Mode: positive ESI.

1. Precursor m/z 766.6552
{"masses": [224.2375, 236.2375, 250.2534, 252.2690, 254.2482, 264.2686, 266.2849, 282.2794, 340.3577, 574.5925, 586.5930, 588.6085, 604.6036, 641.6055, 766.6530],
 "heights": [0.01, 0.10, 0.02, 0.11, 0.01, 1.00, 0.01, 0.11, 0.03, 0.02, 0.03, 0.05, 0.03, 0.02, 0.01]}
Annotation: Likely formula C46H89NO8 ([M+H-H2O]+, ion C46H88NO7+). (p = 0.98). Elutes at 1418 s.
Peak assignments: 236.2375: C16H30N+; 252.2690: C17H34N+; 264.2686: C18H34N+; 282.2794: C18H36NO+; 588.6085: C40H78NO+; 766.6530: C46H88NO7+ precursor

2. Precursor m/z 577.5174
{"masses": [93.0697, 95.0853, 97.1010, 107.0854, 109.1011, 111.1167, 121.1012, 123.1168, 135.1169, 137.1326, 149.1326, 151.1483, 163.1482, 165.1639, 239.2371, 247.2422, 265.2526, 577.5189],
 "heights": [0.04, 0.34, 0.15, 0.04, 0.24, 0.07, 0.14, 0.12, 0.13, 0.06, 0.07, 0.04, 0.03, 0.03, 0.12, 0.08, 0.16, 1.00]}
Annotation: Composition C37H69O4+; not identified further. (p = 1.00). Elutes at 1399 s.
Peak assignments: 93.0697: C7H9+; 95.0853: C7H11+; 97.1010: C7H13+; 107.0854: C8H11+; 109.1011: C8H13+; 111.1167: C8H15+; 121.1012: C9H13+; 123.1168: C9H15+; 135.1169: C10H15+; 137.1326: C10H17+; 149.1326: C11H17+; 151.1483: C11H19+; 163.1482: C12H19+; 165.1639: C12H21+; 239.2371: C16H31O+; 247.2422: C18H31+; 265.2526: C18H33O+; 577.5189: C37H69O4+ precursor

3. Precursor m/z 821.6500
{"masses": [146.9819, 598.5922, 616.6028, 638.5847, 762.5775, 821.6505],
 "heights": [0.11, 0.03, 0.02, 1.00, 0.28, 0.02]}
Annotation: Likely formula C46H91N2O6P ([M+Na]+, ion C46H91N2NaO6P+). (p = 0.99). Elutes at 1374 s.
Peak assignments: 146.9819: C2H5NaO4P+; 762.5775: C43H82NNaO6P+ (C3H9N lost); 821.6505: C46H91N2NaO6P+ precursor

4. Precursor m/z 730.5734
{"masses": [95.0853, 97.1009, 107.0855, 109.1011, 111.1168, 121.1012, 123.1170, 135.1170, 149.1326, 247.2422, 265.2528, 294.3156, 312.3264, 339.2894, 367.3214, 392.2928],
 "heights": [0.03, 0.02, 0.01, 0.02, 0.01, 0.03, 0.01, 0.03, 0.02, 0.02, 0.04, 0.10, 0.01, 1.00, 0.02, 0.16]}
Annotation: Composition C41H81NO7P+; not identified further. (p = 1.00). Elutes at 1383 s.
Peak assignments: 294.3156: C20H40N+; 339.2894: C21H39O3+; 392.2928: C20H43NO4P+

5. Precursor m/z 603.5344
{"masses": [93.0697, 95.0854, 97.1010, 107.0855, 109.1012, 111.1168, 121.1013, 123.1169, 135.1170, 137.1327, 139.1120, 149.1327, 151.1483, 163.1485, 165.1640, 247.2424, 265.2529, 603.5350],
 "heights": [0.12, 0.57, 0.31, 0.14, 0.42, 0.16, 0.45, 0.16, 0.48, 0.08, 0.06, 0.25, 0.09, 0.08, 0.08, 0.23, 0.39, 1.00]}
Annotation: Composition C39H71O4+; not identified further. (p = 1.00). Elutes at 1404 s.
Peak assignments: 93.0697: C7H9+; 95.0854: C7H11+; 97.1010: C7H13+; 107.0855: C8H11+; 109.1012: C8H13+; 111.1168: C8H15+; 121.1013: C9H13+; 123.1169: C9H15+; 135.1170: C10H15+; 137.1327: C10H17+; 139.1120: C9H15O+; 149.1327: C11H17+; 151.1483: C11H19+; 163.1485: C12H19+; 165.1640: C12H21+; 247.2424: C18H31+; 265.2529: C18H33O+; 603.5350: C39H71O4+ precursor

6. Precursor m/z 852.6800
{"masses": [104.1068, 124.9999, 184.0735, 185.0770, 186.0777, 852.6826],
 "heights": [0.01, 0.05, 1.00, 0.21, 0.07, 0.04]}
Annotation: Lipid: PC O-42:4 (C50H94NO7P, [M+H]+). Elutes at 1378 s.
Peak assignments: 124.9999: C2H6O4P+; 184.0735: C5H15NO4P+; 852.6826: C50H95NO7P+ precursor

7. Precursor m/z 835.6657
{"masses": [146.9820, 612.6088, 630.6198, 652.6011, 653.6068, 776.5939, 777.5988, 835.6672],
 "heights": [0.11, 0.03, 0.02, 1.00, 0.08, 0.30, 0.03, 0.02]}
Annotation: Lipid SM 42:2;O2 (C47H93N2O6P, [M+Na]+); chains and positions are not fixed. (p = 0.94). Elutes at 1404 s.
Peak assignments: 146.9820: C2H5NaO4P+; 776.5939: C44H84NNaO6P+ (C3H9N lost); 835.6672: C47H93N2NaO6P+ precursor

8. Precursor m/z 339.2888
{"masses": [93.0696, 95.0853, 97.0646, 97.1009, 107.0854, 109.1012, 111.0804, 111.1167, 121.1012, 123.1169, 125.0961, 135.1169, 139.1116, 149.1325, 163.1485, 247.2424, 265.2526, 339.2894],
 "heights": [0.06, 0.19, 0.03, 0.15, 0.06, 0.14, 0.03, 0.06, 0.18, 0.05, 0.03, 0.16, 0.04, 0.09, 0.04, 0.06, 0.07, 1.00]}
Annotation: Composition C21H39O3+; not identified further. (p = 1.00). Elutes at 1406 s.
Peak assignments: 93.0696: C7H9+; 95.0853: C7H11+; 97.0646: C6H9O+; 97.1009: C7H13+; 107.0854: C8H11+; 109.1012: C8H13+; 111.0804: C7H11O+; 111.1167: C8H15+; 121.1012: C9H13+; 123.1169: C9H15+; 125.0961: C8H13O+; 135.1169: C10H15+; 139.1116: C9H15O+; 149.1325: C11H17+; 163.1485: C12H19+; 247.2424: C18H31+ (C3H8O3 lost); 265.2526: C18H33O+ (C3H6O2 lost); 339.2894: C21H39O3+ precursor

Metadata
MS platform: LTQ Velos ETD
Study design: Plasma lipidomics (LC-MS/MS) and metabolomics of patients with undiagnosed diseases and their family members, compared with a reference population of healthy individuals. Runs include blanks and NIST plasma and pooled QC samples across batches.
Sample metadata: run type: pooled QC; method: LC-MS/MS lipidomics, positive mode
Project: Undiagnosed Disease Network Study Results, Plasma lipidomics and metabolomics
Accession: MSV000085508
